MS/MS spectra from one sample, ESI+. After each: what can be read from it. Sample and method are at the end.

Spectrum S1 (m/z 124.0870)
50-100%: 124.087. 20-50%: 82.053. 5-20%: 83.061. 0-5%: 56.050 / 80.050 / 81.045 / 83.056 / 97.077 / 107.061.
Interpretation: Ion formula C6H10N3+; adduct and structure open. (p = 1.00). Retention time: 4.0 min.
Peak formulas, by exact mass: 124.087 C6H10N3+ (precursor) | 107.061 C6H7N2+ (loss of NH3) | 97.077 C5H9N2+ (loss of HCN) | 83.061 C4H7N2+ (loss of C2H3N) | 81.045 C4H5N2+ (loss of C2H5N) | 80.050 C5H6N+ (loss of CH4N2) | 56.050 C3H6N+ (loss of C3H4N2)

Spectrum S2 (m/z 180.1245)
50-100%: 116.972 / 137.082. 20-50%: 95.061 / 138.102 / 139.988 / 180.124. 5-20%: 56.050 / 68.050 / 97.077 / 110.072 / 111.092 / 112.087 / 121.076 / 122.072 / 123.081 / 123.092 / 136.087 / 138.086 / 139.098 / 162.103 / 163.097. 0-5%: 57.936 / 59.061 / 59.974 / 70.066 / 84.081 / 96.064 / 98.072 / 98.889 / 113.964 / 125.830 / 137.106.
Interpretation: Ion formula C8H14N5+; adduct and structure open. (p = 0.93). Retention time: 4.1 min.
Peak formulas, by exact mass: 180.124 C8H14N5+ (precursor) | 139.098 C6H11N4+ (loss of C2H3N) | 138.102 C7H12N3+ (loss of CH2N2) | 137.082 C6H9N4+ (loss of C2H5N) | 136.087 C7H10N3+ (loss of CH4N2) | 123.092 C7H11N2+ (loss of CH3N3) | 122.072 C6H8N3+ (loss of C2H6N2) | 121.076 C7H9N2+ (loss of CH5N3) | 112.087 C5H10N3+ (loss of C3H4N2) | 111.092 C6H11N2+ (loss of C2H3N3) | 110.072 C5H8N3+ (loss of C3H6N2) | 98.072 C4H8N3+ (loss of C4H6N2) | 97.077 C5H9N2+ (loss of C3H5N3) | 95.061 C5H7N2+ (loss of C3H7N3) | 70.066 C4H8N+ | 68.050 C4H6N+ | 59.061 C2H7N2+ | 56.050 C3H6N+

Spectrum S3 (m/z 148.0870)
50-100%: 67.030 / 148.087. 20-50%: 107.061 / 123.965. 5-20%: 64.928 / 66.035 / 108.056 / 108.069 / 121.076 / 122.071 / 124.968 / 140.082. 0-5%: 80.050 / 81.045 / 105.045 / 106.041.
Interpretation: Ion formula C8H10N3+; adduct and structure open. (p = 0.93). Retention time: 4.2 min.
Peak formulas, by exact mass: 148.087 C8H10N3+ (precursor) | 122.071 C6H8N3+ (loss of C2H2) | 121.076 C7H9N2+ (loss of HCN) | 108.069 C6H8N2+• | 108.056 C5H6N3+ (loss of C3H4) | 107.061 C6H7N2+ (loss of C2H3N) | 106.041 C5H4N3+ (loss of C3H6) | 67.030 C3H3N2+ (loss of C5H7N) | 66.035 C4H4N+ (loss of C4H6N2)

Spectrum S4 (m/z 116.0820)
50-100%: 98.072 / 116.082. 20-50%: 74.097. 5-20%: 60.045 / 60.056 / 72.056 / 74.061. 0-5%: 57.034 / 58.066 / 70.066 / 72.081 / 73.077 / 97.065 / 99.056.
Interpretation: Ion formula C4H10N3O+; adduct and structure open. (p = 1.00). Retention time: 5.8 min.
Peak formulas, by exact mass: 116.082 C4H10N3O+ (precursor) | 98.072 C4H8N3+ (loss of H2O) | 74.061 C3H8NO+ (loss of CH2N2) | 60.045 C2H6NO+ (loss of C2H4N2) | 58.066 C3H8N+ (loss of CH2N2O) | 57.034 C3H5O+ (loss of CH5N3)
Structure candidates for C4H9N3O [M+H]+, most likely first: 0.34 2-amino-1,4,5,6-tetrahydropyrimidin-6-ol, NC1=NCCC(O)N1 | 0.04 2-(3-oxopropyl)guanidine, NC(N)=NCCC=O | 0.62 something else

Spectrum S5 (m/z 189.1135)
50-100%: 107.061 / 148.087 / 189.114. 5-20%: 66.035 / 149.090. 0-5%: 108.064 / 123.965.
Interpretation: Ion formula C10H13N4+; adduct and structure open. (p = 0.99). Retention time: 5.8 min.
Peak formulas, by exact mass: 189.114 C10H13N4+ (precursor) | 148.087 C8H10N3+ (loss of C2H3N) | 107.061 C6H7N2+ (loss of C4H6N2) | 66.035 C4H4N+

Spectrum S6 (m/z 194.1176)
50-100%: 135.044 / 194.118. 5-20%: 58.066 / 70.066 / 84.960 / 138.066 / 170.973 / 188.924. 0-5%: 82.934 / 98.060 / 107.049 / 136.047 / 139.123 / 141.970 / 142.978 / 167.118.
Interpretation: C11H16NO2+; most likely C11H15NO2 as [M+H]+. No structure assigned. (p = 0.93). Retention time: 7.5 min.
Peak formulas, by exact mass: 194.118 C11H16NO2+ (precursor) | 135.044 C8H7O2+ (loss of C3H9N) | 107.049 C7H7O+ (loss of C4H9NO) | 98.060 C5H8NO+ (loss of C6H8O) | 70.066 C4H8N+ | 58.066 C3H8N+

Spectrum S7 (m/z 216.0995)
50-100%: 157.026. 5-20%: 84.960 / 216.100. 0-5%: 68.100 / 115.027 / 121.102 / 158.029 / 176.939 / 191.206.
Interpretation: Ion formula C11H15NNaO2+; adduct and structure open. Another ion of the same compound would help confirm this. (p = 0.98). Retention time: 9.8 min.
Peak formulas, by exact mass: 216.100 C11H15NNaO2+ (precursor) | 157.026 C8H6NaO2+ (loss of C3H9N) | 121.102 C9H13+ (loss of C2H2NNaO2)

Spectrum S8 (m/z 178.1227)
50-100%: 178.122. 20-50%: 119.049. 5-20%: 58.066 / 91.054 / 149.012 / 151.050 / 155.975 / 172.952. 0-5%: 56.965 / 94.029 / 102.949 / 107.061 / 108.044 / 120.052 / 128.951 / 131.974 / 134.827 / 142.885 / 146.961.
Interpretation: Ion formula C11H16NO+; adduct and structure open. (p = 1.00). Retention time: 9.8 min.
Peak formulas, by exact mass: 178.122 C11H16NO+ (precursor) | 119.049 C8H7O+ (loss of C3H9N) | 108.044 C6H6NO+ (loss of C5H10) | 94.029 C5H4NO+ (loss of C6H12) | 91.054 C7H7+ (loss of C4H9NO) | 58.066 C3H8N+
Structure candidates for C11H16NO [M]+, most likely first: 0.16 (2-formylphenyl)methyl-trimethylazanium, C[N+](C)(C)Cc1ccccc1C=O | 0.14 trimethyl(phenacyl)azanium, C[N+](C)(C)CC(=O)c1ccccc1 | 0.11 (3-formylphenyl)methyl-trimethylazanium, C[N+](C)(C)Cc1cccc(C=O)c1 | 0.05 (4-formylphenyl)methyl-trimethylazanium, C[N+](C)(C)Cc1ccc(C=O)cc1 | 0.54 something else

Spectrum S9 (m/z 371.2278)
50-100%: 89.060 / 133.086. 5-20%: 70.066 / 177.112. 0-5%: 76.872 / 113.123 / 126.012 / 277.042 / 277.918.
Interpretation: Best structure, with high confidence: Octaethylene glycol, OCCOCCOCCOCCOCCOCCOCCOCCO (C16H34O9, [M+H]+). (p = 0.90). Retention time: 9.9 min.
Peak formulas, by exact mass: 177.112 C8H17O4+ (*CCOCCOCCOCCO) | 133.086 C6H13O3+ (*CCOCCOCCO) | 89.060 C4H9O2+ (*CCOCCO)
Structure candidates for C16H34O9 [M+H]+, most likely first: 0.90 Octaethylene glycol, OCCOCCOCCOCCOCCOCCOCCOCCO | 0.10 something else

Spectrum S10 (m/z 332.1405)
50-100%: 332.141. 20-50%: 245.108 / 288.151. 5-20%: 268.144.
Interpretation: C17H19FN3O3+; most likely C17H18FN3O3 as [M+H]+. No structure assigned. Class: Quinolines and derivatives. (p = 0.98). Retention time: 9.9 min.
Peak formulas, by exact mass: 332.141 C17H19FN3O3+ (precursor) | 288.151 C16H19FN3O+ (loss of CO2)

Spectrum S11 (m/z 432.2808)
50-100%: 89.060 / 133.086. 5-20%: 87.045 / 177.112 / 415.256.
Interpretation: [M+NH4]+ of C18H38O10: Nonaethylene glycol, OCCOCCOCCOCCOCCOCCOCCOCCOCCO, or an isomer much like it. Class: Organooxygen compounds. (p = 0.94). Retention time: 9.9 min.
Peak formulas, by exact mass: 415.256 C18H39O10+ (loss of NH3) | 177.112 C8H17O4+ | 133.086 C6H13O3+ | 89.060 C4H9O2+ | 87.045 C4H7O2+
Structure candidates for C18H38O10 [M+NH4]+, most likely first: 0.44 Nonaethylene glycol, OCCOCCOCCOCCOCCOCCOCCOCCOCCO | 0.56 something else

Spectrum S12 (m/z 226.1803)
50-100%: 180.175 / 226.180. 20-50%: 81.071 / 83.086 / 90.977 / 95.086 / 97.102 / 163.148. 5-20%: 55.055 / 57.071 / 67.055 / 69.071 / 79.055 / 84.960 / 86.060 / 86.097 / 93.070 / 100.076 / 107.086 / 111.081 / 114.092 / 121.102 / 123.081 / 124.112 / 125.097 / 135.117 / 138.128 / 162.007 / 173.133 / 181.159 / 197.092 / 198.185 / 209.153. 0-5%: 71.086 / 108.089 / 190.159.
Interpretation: Ion formula C13H24NO2+; adduct and structure open. (p = 1.00). Retention time: 10.2 min.
Peak formulas, by exact mass: 226.180 C13H24NO2+ (precursor) | 209.153 C13H21O2+ (loss of NH3) | 198.185 C12H24NO+ (loss of CO) | 190.159 C13H20N+ (loss of 2 H2O) | 181.159 C12H21O+ (loss of CH3NO) | 180.175 C12H22N+ (loss of CH2O2) | 173.133 C13H17+ (loss of 2 H2O + NH3) | 163.148 C12H19+ (loss of CH5NO2) | 138.128 C9H16N+ (loss of C4H8O2) | 135.117 C10H15+ (loss of C3H9NO2) | 125.097 C8H13O+ | 124.112 C8H14N+ | 123.081 C8H11O+ | 121.102 C9H13+ | 114.092 C6H12NO+ | 111.081 C7H11O+ | 107.086 C8H11+ | 100.076 C5H10NO+ | 97.102 C7H13+ | 95.086 C7H11+ | 93.070 C7H9+ | 86.097 C5H12N+ | 86.060 C4H8NO+ | 83.086 C6H11+ | 81.071 C6H9+ | 79.055 C6H7+ | 71.086 C5H11+ | 69.071 C5H9+ | 67.055 C5H7+ | 57.071 C4H9+ | 55.055 C4H7+
Structure candidates, most likely first: 0.09 13-amino-13-oxotridecanoic acid, NC(=O)CCCCCCCCCCCC(=O)O as [M+H-H2O]+ (in silico) | 0.03 azacyclotetradecane-2,14-dione, O=C1CCCCCCCCCCCC(=O)N1 as [M+H]+ | 0.03 12-(methylamino)-12-oxododecanoic acid, CNC(=O)CCCCCCCCCCC(=O)O as [M+H-H2O]+ | 0.85 something else

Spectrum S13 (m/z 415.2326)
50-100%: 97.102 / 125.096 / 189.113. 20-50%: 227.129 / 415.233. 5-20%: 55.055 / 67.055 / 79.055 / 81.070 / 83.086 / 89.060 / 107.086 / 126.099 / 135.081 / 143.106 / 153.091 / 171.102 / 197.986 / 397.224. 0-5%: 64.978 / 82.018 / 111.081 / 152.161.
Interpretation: Ion formula C21H35O8+; adduct and structure open. (p = 0.94). Retention time: 10.2 min.
Peak formulas, by exact mass: 415.233 C21H35O8+ (precursor) | 397.224 C21H33O7+ (loss of H2O) | 227.129 C12H19O4+ | 189.113 C9H17O4+ | 171.102 C9H15O3+ | 153.091 C9H13O2+ | 143.106 C8H15O2+ | 135.081 C9H11O+ | 125.096 C8H13O+ | 111.081 C7H11O+ | 107.086 C8H11+ | 97.102 C7H13+ | 89.060 C4H9O2+ | 83.086 C6H11+ | 81.070 C6H9+ | 79.055 C6H7+ | 67.055 C5H7+ | 55.055 C4H7+

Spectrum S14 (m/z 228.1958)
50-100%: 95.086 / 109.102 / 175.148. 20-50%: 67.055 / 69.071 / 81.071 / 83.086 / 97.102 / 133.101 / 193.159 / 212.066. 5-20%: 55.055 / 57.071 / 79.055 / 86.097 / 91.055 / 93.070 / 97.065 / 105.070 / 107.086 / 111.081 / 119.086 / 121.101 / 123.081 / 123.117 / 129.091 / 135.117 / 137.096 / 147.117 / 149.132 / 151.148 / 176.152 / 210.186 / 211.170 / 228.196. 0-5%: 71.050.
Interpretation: Ion formula C13H26NO2+; adduct and structure open. (p = 1.00). Retention time: 10.3 min.
Peak formulas, by exact mass: 228.196 C13H26NO2+ (precursor) | 211.170 C13H23O2+ (loss of NH3) | 210.186 C13H24NO+ (loss of H2O) | 193.159 C13H21O+ (loss of H2O + NH3) | 175.148 C13H19+ (loss of 2 H2O + NH3) | 151.148 C11H19+ (loss of C2H7NO2) | 149.132 C11H17+ (loss of C2H9NO2) | 147.117 C11H15+ (loss of C2H11NO2) | 135.117 C10H15+ (loss of C3H11NO2) | 133.101 C10H13+ (loss of C3H13NO2) | 129.091 C7H13O2+ (loss of C6H13N) | 123.117 C9H15+ | 123.081 C8H11O+ | 121.101 C9H13+ | 119.086 C9H11+ | 111.081 C7H11O+ | 109.102 C8H13+ | 107.086 C8H11+ | 105.070 C8H9+ | 97.102 C7H13+ | 97.065 C6H9O+ | 95.086 C7H11+ | 93.070 C7H9+ | 91.055 C7H7+ | 86.097 C5H12N+ | 83.086 C6H11+ | 81.071 C6H9+ | 79.055 C6H7+ | 71.050 C4H7O+ | 69.071 C5H9+ | 67.055 C5H7+ | 57.071 C4H9+ | 55.055 C4H7+

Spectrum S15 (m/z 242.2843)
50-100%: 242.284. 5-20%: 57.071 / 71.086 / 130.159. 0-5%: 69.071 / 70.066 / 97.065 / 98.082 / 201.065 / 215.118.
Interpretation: Ion formula C16H36N+; adduct and structure open. (p = 1.00). Retention time: 10.4 min.
Peak formulas, by exact mass: 242.284 C16H36N+ (precursor) | 130.159 C8H20N+ | 71.086 C5H11+ | 69.071 C5H9+ | 57.071 C4H9+

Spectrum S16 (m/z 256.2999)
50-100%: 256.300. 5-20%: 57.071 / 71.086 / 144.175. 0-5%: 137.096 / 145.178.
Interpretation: Ion formula probably C17H38N+. (p = 0.80). Retention time: 10.4 min.
Peak formulas, by exact mass: 256.300 C17H38N+ (precursor) | 144.175 C9H22N+ | 71.086 C5H11+ | 57.071 C4H9+

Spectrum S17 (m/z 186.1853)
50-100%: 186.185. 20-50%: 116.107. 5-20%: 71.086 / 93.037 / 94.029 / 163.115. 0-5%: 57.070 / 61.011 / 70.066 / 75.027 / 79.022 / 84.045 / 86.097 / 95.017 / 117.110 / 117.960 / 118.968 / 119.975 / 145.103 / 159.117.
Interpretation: C11H24NO+; most likely C11H23NO as [M+H]+. No structure assigned. (p = 0.97). Retention time: 10.5 min.
Peak formulas, by exact mass: 186.185 C11H24NO+ (precursor) | 116.107 C6H14NO+ (loss of C5H10) | 86.097 C5H12N+ | 71.086 C5H11+
Structure candidates for C11H23NO [M+H]+, most likely first: 0.14 CCC(C)CNC(=O)C(C)C(C)C (in silico) | 0.04 3-methyl-N-(2-methylbutyl)pentanamide, CCC(C)CNC(=O)CC(C)CC | 0.82 something else

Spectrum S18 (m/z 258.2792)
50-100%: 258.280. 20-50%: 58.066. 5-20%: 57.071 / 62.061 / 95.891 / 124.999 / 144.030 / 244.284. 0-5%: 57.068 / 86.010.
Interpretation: Ion formula C16H36NO+; adduct and structure open. (p = 0.98). Retention time: 10.5 min.
Peak formulas, by exact mass: 258.280 C16H36NO+ (precursor) | 62.061 C2H8NO+ | 58.066 C3H8N+ | 57.071 C4H9+

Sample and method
Acquired on: Q Exactive
Run type: blank
Method: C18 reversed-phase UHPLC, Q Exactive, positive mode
Project: Lab Serum Samples - No Phree Kit 020520
Accession: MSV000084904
